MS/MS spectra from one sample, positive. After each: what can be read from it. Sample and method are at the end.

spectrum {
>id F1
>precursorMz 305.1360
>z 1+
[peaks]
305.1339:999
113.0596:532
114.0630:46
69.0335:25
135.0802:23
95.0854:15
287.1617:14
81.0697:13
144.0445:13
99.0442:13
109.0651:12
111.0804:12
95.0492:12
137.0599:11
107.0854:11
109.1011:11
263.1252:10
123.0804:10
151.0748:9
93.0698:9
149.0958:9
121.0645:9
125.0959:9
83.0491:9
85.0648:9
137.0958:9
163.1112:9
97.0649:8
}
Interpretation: Ion C15H22NaO5+, likely [M+Na]+ of C15H22O5; structure open. Retention 3.8 min.
Peaks:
- 69.0335: C4H5O+
- 113.0596: C6H9O2+
- 135.0802: C9H11O+
- 305.1339: C15H22NaO5+ precursor

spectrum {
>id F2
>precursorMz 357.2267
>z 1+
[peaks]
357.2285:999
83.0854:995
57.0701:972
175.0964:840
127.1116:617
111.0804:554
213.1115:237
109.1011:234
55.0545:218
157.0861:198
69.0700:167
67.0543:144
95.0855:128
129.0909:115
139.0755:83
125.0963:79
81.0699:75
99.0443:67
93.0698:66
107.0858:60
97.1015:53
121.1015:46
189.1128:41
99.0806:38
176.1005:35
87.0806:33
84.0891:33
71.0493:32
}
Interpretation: Ion formula probably C19H33O6+. Retention 5.9 min.
Peaks:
- 55.0545: C4H7+
- 57.0701: C4H9+
- 67.0543: C5H7+
- 69.0700: C5H9+
- 81.0699: C6H9+
- 83.0854: C6H11+
- 93.0698: C7H9+
- 95.0855: C7H11+
- 97.1015: C7H13+
- 99.0443: C5H7O2+
- 107.0858: C8H11+
- 109.1011: C8H13+
- 111.0804: C7H11O+
- 127.1116: C8H15O+
- 129.0909: C7H13O2+
- 139.0755: C8H11O2+
- 157.0861: C8H13O3+
- 175.0964: C8H15O4+
- 189.1128: C9H17O4+
- 213.1115: C11H17O4+
- 357.2285: C19H33O6+ precursor

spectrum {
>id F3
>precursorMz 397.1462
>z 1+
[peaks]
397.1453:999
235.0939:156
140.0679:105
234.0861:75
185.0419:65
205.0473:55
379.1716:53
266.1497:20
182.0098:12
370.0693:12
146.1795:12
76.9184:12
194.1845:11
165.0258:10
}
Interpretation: Ion C17H26NaO9+, likely [M+Na]+ of C17H26O9; structure open. Retention 2.5 min.
Peaks:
- 185.0419: C6H10NaO5+
- 205.0473: C9H10NaO4+
- 234.0861: C11H15NaO4+•
- 235.0939: C11H16NaO4+
- 397.1453: C17H26NaO9+ precursor

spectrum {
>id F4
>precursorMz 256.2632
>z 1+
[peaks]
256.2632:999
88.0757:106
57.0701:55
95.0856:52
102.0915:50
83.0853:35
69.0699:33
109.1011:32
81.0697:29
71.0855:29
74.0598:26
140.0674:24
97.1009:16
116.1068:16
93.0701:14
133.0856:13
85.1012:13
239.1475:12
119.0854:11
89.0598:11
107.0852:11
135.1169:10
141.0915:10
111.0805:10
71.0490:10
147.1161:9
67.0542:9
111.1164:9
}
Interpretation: Formula C16H33NO, ion [M+H]+. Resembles Palmitamide (CCCCCCCCCCCCCCCC(N)=O) but not peak for peak; possibly an isomer. Chain isomers are possible. Retention 7.8 min.
Peaks:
- 57.0701: C4H9+
- 69.0699: C5H9+
- 71.0855: C5H11+
- 74.0598: C3H8NO+
- 81.0697: C6H9+
- 83.0853: C6H11+
- 85.1012: C6H13+
- 88.0757: C4H10NO+
- 93.0701: C7H9+
- 95.0856: C7H11+
- 97.1009: C7H13+
- 102.0915: C5H12NO+
- 107.0852: C8H11+
- 109.1011: C8H13+
- 116.1068: C6H14NO+
- 256.2632: C16H34NO+ precursor

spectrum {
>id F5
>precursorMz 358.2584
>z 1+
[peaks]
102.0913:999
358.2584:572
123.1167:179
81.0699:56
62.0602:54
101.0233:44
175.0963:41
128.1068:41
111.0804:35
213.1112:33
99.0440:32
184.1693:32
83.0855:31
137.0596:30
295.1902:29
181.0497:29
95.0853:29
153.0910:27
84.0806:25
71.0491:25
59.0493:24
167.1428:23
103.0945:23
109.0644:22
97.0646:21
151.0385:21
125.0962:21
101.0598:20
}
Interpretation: Ion formula probably C19H36NO5+. Retention 3.8 min.
Peaks:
- 62.0602: C2H8NO+
- 81.0699: C6H9+
- 101.0233: C4H5O3+
- 102.0913: C5H12NO+
- 123.1167: C9H15+
- 128.1068: C7H14NO+
- 175.0963: C8H15O4+
- 358.2584: C19H36NO5+ precursor

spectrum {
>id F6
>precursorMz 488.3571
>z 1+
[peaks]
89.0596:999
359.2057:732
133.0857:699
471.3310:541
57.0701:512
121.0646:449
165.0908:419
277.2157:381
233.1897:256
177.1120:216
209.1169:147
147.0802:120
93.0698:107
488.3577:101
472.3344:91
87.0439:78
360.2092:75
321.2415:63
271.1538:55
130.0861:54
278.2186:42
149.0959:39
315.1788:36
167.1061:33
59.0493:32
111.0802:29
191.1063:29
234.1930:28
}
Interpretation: Composition C26H50NO7+; not identified further. Likely class: Benzene and substituted derivatives. Retention 6.7 min.
Peaks:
- 57.0701: C4H9+
- 87.0439: C4H7O2+
- 93.0698: C7H9+
- 121.0646: C8H9O+
- 147.0802: C10H11O+
- 165.0908: C10H13O2+
- 209.1169: C12H17O3+
- 233.1897: C16H25O+
- 271.1538: C14H23O5+
- 359.2057: C18H31O7+
- 471.3310: C26H47O7+
- 488.3577: C26H50NO7+ precursor

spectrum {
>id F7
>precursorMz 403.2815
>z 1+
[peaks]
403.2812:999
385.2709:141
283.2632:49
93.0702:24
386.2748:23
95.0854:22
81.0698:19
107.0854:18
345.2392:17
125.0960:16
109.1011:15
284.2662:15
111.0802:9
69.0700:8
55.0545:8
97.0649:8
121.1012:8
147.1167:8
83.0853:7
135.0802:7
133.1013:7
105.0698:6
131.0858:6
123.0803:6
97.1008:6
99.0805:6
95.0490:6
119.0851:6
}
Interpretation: Ion C23H40NaO4+, likely [M+Na]+ of C23H40O4; structure open. Retention 6.2 min.
Peaks:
- 55.0545: C4H7+
- 69.0700: C5H9+
- 81.0698: C6H9+
- 83.0853: C6H11+
- 93.0702: C7H9+
- 95.0490: C6H7O+
- 95.0854: C7H11+
- 97.0649: C6H9O+
- 97.1008: C7H13+
- 99.0805: C6H11O+
- 105.0698: C8H9+
- 107.0854: C8H11+
- 109.1011: C8H13+
- 111.0802: C7H11O+
- 123.0803: C8H11O+
- 131.0858: C10H11+
- 133.1013: C10H13+
- 135.0802: C9H11O+
- 147.1167: C11H15+
- 283.2632: C18H35O2+
- 345.2392: C20H34NaO3+
- 385.2709: C23H38NaO3+
- 403.2812: C23H40NaO4+ precursor

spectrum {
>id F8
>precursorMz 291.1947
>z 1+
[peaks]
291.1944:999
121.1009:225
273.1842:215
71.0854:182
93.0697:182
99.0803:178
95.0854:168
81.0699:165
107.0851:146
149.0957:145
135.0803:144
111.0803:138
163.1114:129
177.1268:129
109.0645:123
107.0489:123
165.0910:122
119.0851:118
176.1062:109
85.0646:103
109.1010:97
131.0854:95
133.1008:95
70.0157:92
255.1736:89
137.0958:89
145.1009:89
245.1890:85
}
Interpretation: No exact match. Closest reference: FA 18:4 ([M+H]+ 277.2162), shifted by +13.9793 (+O -H2). So [M+H]+ of C18H26O3. Treat the relationship as a lead only. Retention 5.8 min.
Peaks:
- 71.0854: C5H11+
- 81.0699: C6H9+
- 85.0646: C5H9O+
- 93.0697: C7H9+
- 95.0854: C7H11+
- 99.0803: C6H11O+
- 107.0489: C7H7O+
- 107.0851: C8H11+
- 109.0645: C7H9O+
- 109.1010: C8H13+
- 111.0803: C7H11O+
- 119.0851: C9H11+
- 131.0854: C10H11+
- 133.1008: C10H13+
- 135.0803: C9H11O+
- 137.0958: C9H13O+
- 145.1009: C11H13+
- 149.0957: C10H13O+
- 163.1114: C11H15O+
- 165.0910: C10H13O2+
- 177.1268: C12H17O+
- 273.1842: C18H25O2+
- 291.1944: C18H27O3+ precursor

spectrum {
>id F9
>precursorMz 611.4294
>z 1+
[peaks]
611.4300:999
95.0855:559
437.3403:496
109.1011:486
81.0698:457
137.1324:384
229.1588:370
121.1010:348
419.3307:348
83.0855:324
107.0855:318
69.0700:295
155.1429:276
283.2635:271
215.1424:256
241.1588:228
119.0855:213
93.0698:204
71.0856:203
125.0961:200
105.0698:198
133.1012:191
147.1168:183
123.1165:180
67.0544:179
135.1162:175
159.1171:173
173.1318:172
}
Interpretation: Composition C38H59O6+; not identified further. Retention 7.7 min.
Peaks:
- 67.0544: C5H7+
- 69.0700: C5H9+
- 71.0856: C5H11+
- 81.0698: C6H9+
- 83.0855: C6H11+
- 93.0698: C7H9+
- 95.0855: C7H11+
- 105.0698: C8H9+
- 107.0855: C8H11+
- 109.1011: C8H13+
- 119.0855: C9H11+
- 123.1165: C9H15+
- 133.1012: C10H13+
- 135.1162: C10H15+
- 137.1324: C10H17+
- 147.1168: C11H15+
- 155.1429: C10H19O+
- 159.1171: C12H15+
- 173.1318: C13H17+
- 215.1424: C15H19O+
- 229.1588: C16H21O+
- 241.1588: C17H21O+
- 283.2635: C18H35O2+
- 419.3307: C30H43O+
- 437.3403: C30H45O2+
- 611.4300: C38H59O6+ precursor

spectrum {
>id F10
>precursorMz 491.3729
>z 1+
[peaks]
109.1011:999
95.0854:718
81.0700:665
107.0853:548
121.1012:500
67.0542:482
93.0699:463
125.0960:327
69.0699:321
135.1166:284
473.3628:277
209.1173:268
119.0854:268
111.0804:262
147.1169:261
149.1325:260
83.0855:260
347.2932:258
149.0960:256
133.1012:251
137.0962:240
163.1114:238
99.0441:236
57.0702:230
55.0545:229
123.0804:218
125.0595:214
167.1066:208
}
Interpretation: Composition C30H51O5+; not identified further. Retention 7.8 min.
Peaks:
- 55.0545: C4H7+
- 57.0702: C4H9+
- 67.0542: C5H7+
- 69.0699: C5H9+
- 81.0700: C6H9+
- 83.0855: C6H11+
- 93.0699: C7H9+
- 95.0854: C7H11+
- 99.0441: C5H7O2+
- 107.0853: C8H11+
- 109.1011: C8H13+
- 111.0804: C7H11O+
- 119.0854: C9H11+
- 123.0804: C8H11O+
- 125.0595: C7H9O2+
- 133.1012: C10H13+
- 135.1166: C10H15+
- 137.0962: C9H13O+
- 147.1169: C11H15+
- 149.0960: C10H13O+
- 149.1325: C11H17+
- 163.1114: C11H15O+
- 167.1066: C10H15O2+
- 209.1173: C12H17O3+
- 347.2932: C23H39O2+
- 473.3628: C30H49O4+

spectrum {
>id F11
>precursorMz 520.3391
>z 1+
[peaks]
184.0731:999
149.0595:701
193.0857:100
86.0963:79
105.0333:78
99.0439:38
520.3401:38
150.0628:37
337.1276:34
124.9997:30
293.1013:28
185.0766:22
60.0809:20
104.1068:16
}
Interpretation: Ion C26H51NO7P+, likely [M+H]+ of C26H50NO7P; structure open. Likely class: Glycerophospholipids. Retention 6.1 min.
Peaks:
- 86.0963: C5H12N+
- 105.0333: C7H5O+
- 149.0595: C9H9O2+
- 184.0731: C5H15NO4P+
- 193.0857: C11H13O3+
- 520.3401: C26H51NO7P+ precursor

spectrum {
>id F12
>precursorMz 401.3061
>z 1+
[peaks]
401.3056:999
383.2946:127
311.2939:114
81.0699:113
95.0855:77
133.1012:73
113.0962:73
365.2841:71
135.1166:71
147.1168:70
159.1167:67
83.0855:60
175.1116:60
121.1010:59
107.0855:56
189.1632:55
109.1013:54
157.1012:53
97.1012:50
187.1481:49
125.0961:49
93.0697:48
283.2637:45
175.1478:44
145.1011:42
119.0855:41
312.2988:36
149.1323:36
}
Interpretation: Ion formula probably C26H41O3+. Retention 6.5 min.
Structure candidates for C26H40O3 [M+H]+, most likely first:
- Inecalcitol, CC(CC#CC(C)(C)O)C1CCC2C(=CC=C3CC(O)CC(O)C3)CCCC21C: 21%
- CCC(=O)CCC(C)C1CCC2C3C(=O)C=C4CC(O)CCC4(C)C3CCC12C (in silico): 5%
- CC(=O)C(C)CC(C)C1CCC2C3C(=O)CC4CC(=O)CCC4(C)C3CCC12C: 5%
- CC=C1C(=O)C2C(CCC3(C)C(C(C)CCC=O)CCC23)C2(C)CCC(O)CC12: 4%
- something else: 65%
Peaks:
- 81.0699: C6H9+
- 83.0855: C6H11+
- 93.0697: C7H9+
- 95.0855: C7H11+
- 97.1012: C7H13+
- 107.0855: C8H11+
- 109.1013: C8H13+
- 113.0962: C7H13O+
- 119.0855: C9H11+
- 133.1012: C10H13+
- 135.1166: C10H15+
- 145.1011: C11H13+
- 147.1168: C11H15+
- 149.1323: C11H17+
- 157.1012: C12H13+
- 159.1167: C12H15+
- 175.1116: C12H15O+
- 175.1478: C13H19+
- 187.1481: C14H19+
- 189.1632: C14H21+
- 283.2637: C18H35O2+
- 365.2841: C26H37O+
- 383.2946: C26H39O2+
- 401.3056: C26H41O3+ precursor

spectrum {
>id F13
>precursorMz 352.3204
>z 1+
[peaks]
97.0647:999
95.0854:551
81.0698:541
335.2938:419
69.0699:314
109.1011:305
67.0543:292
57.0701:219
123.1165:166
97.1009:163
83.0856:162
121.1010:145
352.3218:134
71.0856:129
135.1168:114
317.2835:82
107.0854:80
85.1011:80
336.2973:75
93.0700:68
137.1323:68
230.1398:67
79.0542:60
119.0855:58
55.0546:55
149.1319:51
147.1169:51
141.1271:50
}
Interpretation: Level 3: related to FA 22:1 amide, with +O -H2 (+13.9793 Da). Likely C22H41NO2, observed as [M+H]+. The formula is firmer than the structure. Retention 7.9 min.
Peaks:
- 55.0546: C4H7+
- 57.0701: C4H9+
- 67.0543: C5H7+
- 69.0699: C5H9+
- 71.0856: C5H11+
- 79.0542: C6H7+
- 81.0698: C6H9+
- 83.0856: C6H11+
- 85.1011: C6H13+
- 93.0700: C7H9+
- 95.0854: C7H11+
- 97.0647: C6H9O+
- 97.1009: C7H13+
- 107.0854: C8H11+
- 109.1011: C8H13+
- 123.1165: C9H15+
- 135.1168: C10H15+
- 137.1323: C10H17+
- 149.1319: C11H17+
- 317.2835: C22H37O+
- 335.2938: C22H39O2+
- 352.3218: C22H42NO2+ precursor

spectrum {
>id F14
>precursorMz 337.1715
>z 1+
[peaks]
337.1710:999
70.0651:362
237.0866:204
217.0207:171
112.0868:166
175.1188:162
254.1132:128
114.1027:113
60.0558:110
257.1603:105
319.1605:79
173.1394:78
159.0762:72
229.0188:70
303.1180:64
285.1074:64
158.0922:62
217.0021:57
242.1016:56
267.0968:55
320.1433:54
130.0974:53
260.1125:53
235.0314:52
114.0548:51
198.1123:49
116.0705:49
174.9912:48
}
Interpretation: Ion C12H25N4O7+, likely [M+H]+ of C12H24N4O7; structure open. Retention 0.3 min.
Peaks:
- 70.0651: C4H8N+
- 112.0868: C5H10N3+
- 114.0548: C5H8NO2+
- 114.1027: C5H12N3+
- 116.0705: C5H10NO2+
- 130.0974: C5H12N3O+
- 158.0922: C6H12N3O2+
- 159.0762: C6H11N2O3+
- 173.1394: C7H17N4O+
- 175.1188: C6H15N4O2+
- 198.1123: C10H16NO3+
- 237.0866: C11H13N2O4+
- 242.1016: C11H16NO5+
- 254.1132: C11H16N3O4+
- 257.1603: C11H21N4O3+
- 260.1125: C11H18NO6+
- 319.1605: C12H23N4O6+
- 337.1710: C12H25N4O7+ precursor

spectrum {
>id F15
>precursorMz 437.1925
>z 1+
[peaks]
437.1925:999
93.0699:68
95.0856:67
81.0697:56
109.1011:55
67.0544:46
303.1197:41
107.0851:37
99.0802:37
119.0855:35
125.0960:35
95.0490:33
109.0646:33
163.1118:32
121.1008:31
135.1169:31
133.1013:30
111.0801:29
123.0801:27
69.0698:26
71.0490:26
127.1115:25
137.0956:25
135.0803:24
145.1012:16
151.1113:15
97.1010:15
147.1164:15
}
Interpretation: Ion C21H34KO7+, likely [M+K]+ of C21H34O7; structure open. Retention 5.9 min.
Peaks:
- 67.0544: C5H7+
- 69.0698: C5H9+
- 71.0490: C4H7O+
- 81.0697: C6H9+
- 93.0699: C7H9+
- 95.0490: C6H7O+
- 95.0856: C7H11+
- 97.1010: C7H13+
- 99.0802: C6H11O+
- 107.0851: C8H11+
- 109.0646: C7H9O+
- 109.1011: C8H13+
- 111.0801: C7H11O+
- 119.0855: C9H11+
- 123.0801: C8H11O+
- 127.1115: C8H15O+
- 133.1013: C10H13+
- 135.0803: C9H11O+
- 135.1169: C10H15+
- 137.0956: C9H13O+
- 145.1012: C11H13+
- 147.1164: C11H15+
- 151.1113: C10H15O+
- 163.1118: C11H15O+
- 303.1197: C12H24KO6+
- 437.1925: C21H34KO7+ precursor

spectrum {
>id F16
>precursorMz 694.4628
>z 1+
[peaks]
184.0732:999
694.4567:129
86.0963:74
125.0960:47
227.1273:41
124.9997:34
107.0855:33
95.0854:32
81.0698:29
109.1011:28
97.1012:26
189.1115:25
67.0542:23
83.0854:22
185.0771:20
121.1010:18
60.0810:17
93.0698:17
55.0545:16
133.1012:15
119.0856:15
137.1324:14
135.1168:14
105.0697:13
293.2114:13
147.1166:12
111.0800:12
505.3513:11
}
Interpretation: Composition C35H69NO10P+; not identified further. Likely class: Glycerophospholipids. Retention 7.7 min.
Peaks:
- 86.0963: C5H12N+
- 184.0732: C5H15NO4P+
- 227.1273: C12H19O4+
- 694.4567: C35H69NO10P+ precursor

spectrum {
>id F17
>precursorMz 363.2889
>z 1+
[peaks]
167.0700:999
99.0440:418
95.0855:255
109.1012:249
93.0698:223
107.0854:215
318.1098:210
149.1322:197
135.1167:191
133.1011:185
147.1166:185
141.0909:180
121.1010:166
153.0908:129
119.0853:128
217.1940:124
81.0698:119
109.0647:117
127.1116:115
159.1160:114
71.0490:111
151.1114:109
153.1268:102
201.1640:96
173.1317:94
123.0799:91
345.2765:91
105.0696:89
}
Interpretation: Ion formula probably C23H39O3+. Retention 5.0 min.
Peaks:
- 71.0490: C4H7O+
- 81.0698: C6H9+
- 93.0698: C7H9+
- 95.0855: C7H11+
- 99.0440: C5H7O2+
- 105.0696: C8H9+
- 107.0854: C8H11+
- 109.0647: C7H9O+
- 109.1012: C8H13+
- 119.0853: C9H11+
- 123.0799: C8H11O+
- 127.1116: C8H15O+
- 133.1011: C10H13+
- 135.1167: C10H15+
- 141.0909: C8H13O2+
- 147.1166: C11H15+
- 149.1322: C11H17+
- 151.1114: C10H15O+
- 153.0908: C9H13O2+
- 153.1268: C10H17O+
- 159.1160: C12H15+
- 167.0700: C9H11O3+
- 173.1317: C13H17+
- 201.1640: C15H21+
- 217.1940: C16H25+

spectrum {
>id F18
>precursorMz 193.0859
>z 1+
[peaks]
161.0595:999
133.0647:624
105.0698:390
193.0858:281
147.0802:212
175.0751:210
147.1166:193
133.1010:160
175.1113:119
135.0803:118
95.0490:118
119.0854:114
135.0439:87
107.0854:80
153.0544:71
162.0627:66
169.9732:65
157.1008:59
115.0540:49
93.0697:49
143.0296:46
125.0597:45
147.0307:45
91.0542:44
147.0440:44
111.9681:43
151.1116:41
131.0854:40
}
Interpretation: Level 3: related to the [M+H-H2O]+ ion of Vanylglycol, COc1cc(C(O)CO)ccc1O, with +C2H2 (+26.0157 Da). Ion formula C11H13O3+. Treat the relationship as a lead only. Retention 2.8 min.
Peaks:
- 91.0542: C7H7+
- 93.0697: C7H9+
- 95.0490: C6H7O+
- 105.0698: C8H9+
- 107.0854: C8H11+
- 119.0854: C9H11+
- 125.0597: C7H9O2+
- 133.0647: C9H9O+
- 135.0439: C8H7O2+
- 135.0803: C9H11O+
- 147.0802: C10H11O+
- 153.0544: C8H9O3+
- 161.0595: C10H9O2+
- 175.0751: C11H11O2+
- 193.0858: C11H13O3+ precursor

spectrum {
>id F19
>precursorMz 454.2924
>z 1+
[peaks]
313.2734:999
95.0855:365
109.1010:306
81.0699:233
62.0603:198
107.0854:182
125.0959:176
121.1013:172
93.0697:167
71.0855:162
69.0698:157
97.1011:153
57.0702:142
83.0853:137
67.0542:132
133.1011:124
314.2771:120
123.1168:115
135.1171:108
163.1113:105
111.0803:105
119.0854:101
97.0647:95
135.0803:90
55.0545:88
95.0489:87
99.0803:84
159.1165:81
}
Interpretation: lysophosphatidylethanolamine; LPE 16:0; C21H44NO7P; [M+H]+. Retention 6.4 min.
Peaks:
- 55.0545: C4H7+
- 57.0702: C4H9+
- 62.0603: C2H8NO+
- 67.0542: C5H7+
- 69.0698: C5H9+
- 71.0855: C5H11+
- 81.0699: C6H9+
- 83.0853: C6H11+
- 93.0697: C7H9+
- 95.0489: C6H7O+
- 95.0855: C7H11+
- 97.0647: C6H9O+
- 97.1011: C7H13+
- 99.0803: C6H11O+
- 107.0854: C8H11+
- 109.1010: C8H13+
- 111.0803: C7H11O+
- 119.0854: C9H11+
- 123.1168: C9H15+
- 133.1011: C10H13+
- 135.0803: C9H11O+
- 135.1171: C10H15+
- 159.1165: C12H15+
- 163.1113: C11H15O+
- 313.2734: C19H37O3+

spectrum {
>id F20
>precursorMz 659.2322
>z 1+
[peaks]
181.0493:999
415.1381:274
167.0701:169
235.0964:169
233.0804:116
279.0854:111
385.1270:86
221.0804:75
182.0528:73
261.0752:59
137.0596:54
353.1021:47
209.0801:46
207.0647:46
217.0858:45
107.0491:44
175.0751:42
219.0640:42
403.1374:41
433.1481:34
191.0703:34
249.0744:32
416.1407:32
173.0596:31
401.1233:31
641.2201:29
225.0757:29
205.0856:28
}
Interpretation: Composition C33H39O14+; not identified further. Likely class: Furanoid lignans. Retention 4.2 min.
Peaks:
- 107.0491: C7H7O+
- 137.0596: C8H9O2+
- 167.0701: C9H11O3+
- 175.0751: C11H11O2+
- 181.0493: C9H9O4+
- 207.0647: C11H11O4+
- 209.0801: C11H13O4+
- 217.0858: C13H13O3+
- 219.0640: C12H11O4+
- 221.0804: C12H13O4+
- 233.0804: C13H13O4+
- 235.0964: C13H15O4+
- 261.0752: C14H13O5+
- 279.0854: C14H15O6+
- 353.1021: C20H17O6+
- 385.1270: C21H21O7+
- 403.1374: C21H23O8+
- 415.1381: C22H23O8+

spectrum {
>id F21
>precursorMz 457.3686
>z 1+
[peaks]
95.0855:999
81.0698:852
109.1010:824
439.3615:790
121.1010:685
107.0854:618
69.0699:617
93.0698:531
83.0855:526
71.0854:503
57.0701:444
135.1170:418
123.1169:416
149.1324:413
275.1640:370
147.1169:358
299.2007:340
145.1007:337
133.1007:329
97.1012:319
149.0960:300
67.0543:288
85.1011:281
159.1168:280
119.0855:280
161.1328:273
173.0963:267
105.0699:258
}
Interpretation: Composition C30H49O3+; not identified further. Retention 7.8 min.
Structure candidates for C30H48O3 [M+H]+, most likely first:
- secaubryenol, C=C(CO)C1CCC2C3(C)CCC(C(C)CCC=C(C)C)C3(C)CCC23CC13CCC(=O)O: 7%
- Oleanolic acid, CC1(C)CCC2(C(=O)O)CCC3(C)C(=CCC4C5(C)CCC(O)C(C)(C)C5CCC43C)C2C1: 4%
- something else: 89%
Peaks:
- 57.0701: C4H9+
- 67.0543: C5H7+
- 69.0699: C5H9+
- 71.0854: C5H11+
- 81.0698: C6H9+
- 83.0855: C6H11+
- 85.1011: C6H13+
- 93.0698: C7H9+
- 95.0855: C7H11+
- 97.1012: C7H13+
- 105.0699: C8H9+
- 107.0854: C8H11+
- 109.1010: C8H13+
- 119.0855: C9H11+
- 123.1169: C9H15+
- 133.1007: C10H13+
- 135.1170: C10H15+
- 145.1007: C11H13+
- 147.1169: C11H15+
- 149.0960: C10H13O+
- 149.1324: C11H17+
- 159.1168: C12H15+
- 161.1328: C12H17+
- 173.0963: C12H13O+
- 275.1640: C17H23O3+
- 299.2007: C20H27O2+

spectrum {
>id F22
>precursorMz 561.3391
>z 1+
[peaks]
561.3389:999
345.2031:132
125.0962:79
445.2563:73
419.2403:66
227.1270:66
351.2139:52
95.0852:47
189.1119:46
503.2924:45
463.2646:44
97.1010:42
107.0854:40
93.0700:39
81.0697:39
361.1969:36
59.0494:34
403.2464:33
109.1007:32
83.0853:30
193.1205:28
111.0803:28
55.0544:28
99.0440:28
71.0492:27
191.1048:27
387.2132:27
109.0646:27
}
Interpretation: Ion C30H50NaO8+, likely [M+Na]+ of C30H50O8; structure open. Retention 6.0 min.
Peaks:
- 55.0544: C4H7+
- 59.0494: C3H7O+
- 71.0492: C4H7O+
- 81.0697: C6H9+
- 83.0853: C6H11+
- 93.0700: C7H9+
- 95.0852: C7H11+
- 97.1010: C7H13+
- 99.0440: C5H7O2+
- 107.0854: C8H11+
- 109.0646: C7H9O+
- 109.1007: C8H13+
- 111.0803: C7H11O+
- 189.1119: C9H17O4+
- 191.1048: C10H16NaO2+
- 193.1205: C10H18NaO2+
- 227.1270: C12H19O4+
- 345.2031: C19H30NaO4+
- 351.2139: C18H32NaO5+
- 361.1969: C19H30NaO5+
- 387.2132: C21H32NaO5+
- 419.2403: C22H36NaO6+
- 445.2563: C24H38NaO6+
- 463.2646: C24H40NaO7+
- 561.3389: C30H50NaO8+ precursor

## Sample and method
Source given for the study: built environment
Mass spectrometer: Q Exactive
Sample: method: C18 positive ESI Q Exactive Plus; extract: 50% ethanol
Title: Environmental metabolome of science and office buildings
